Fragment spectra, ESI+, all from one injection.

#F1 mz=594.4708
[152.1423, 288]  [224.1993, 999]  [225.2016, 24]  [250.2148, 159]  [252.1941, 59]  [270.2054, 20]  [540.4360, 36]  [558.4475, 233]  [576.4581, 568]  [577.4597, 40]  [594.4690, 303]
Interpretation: Composition C35H64NO6+; not identified further. RT 8.4 min.
Peak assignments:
m/z 152.1423 C10H18N+
m/z 224.1993 C14H26NO+
m/z 250.2148 C16H28NO+
m/z 252.1941 C15H26NO2+
m/z 558.4475 C35H60NO4+ (loss of 2 H2O)
m/z 576.4581 C35H62NO5+ (loss of H2O)
m/z 594.4690 precursor

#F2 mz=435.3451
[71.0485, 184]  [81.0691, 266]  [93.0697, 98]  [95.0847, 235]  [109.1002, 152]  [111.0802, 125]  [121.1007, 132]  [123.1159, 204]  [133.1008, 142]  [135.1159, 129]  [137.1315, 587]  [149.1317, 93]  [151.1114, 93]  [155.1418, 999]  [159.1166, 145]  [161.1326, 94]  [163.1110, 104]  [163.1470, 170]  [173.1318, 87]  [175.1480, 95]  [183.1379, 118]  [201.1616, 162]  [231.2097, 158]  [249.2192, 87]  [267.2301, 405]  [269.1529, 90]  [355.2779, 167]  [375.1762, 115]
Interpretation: Composition C27H47O4+; not identified further. RT 8.9 min.
Peak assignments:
m/z 71.0485 C4H7O+
m/z 81.0691 C6H9+
m/z 93.0697 C7H9+
m/z 95.0847 C7H11+
m/z 109.1002 C8H13+
m/z 111.0802 C7H11O+
m/z 121.1007 C9H13+
m/z 123.1159 C9H15+
m/z 133.1008 C10H13+
m/z 135.1159 C10H15+
m/z 137.1315 C10H17+
m/z 149.1317 C11H17+
m/z 151.1114 C10H15O+
m/z 155.1418 C10H19O+
m/z 159.1166 C12H15+
m/z 163.1110 C11H15O+
m/z 163.1470 C12H19+
m/z 173.1318 C13H17+
m/z 201.1616 C15H21+
m/z 231.2097 C17H27+
m/z 249.2192 C17H29O+
m/z 267.2301 C17H31O2+

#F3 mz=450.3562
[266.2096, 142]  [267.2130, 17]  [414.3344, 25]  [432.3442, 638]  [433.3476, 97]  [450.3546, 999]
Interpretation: Composition C27H48NO4+; not identified further. RT 8.9 min.
Peak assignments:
m/z 266.2096 C16H28NO2+
m/z 432.3442 C27H46NO3+ (loss of H2O)
m/z 450.3546 precursor

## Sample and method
Source given for the study: environmental samples
Acquired on: LTQ Orbitrap Elite
Material: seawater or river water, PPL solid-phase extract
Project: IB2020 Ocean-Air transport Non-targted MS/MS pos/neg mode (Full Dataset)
Keywords: Non-targted MS/MS, DOM, Aerosols, Anthropogenic pollution
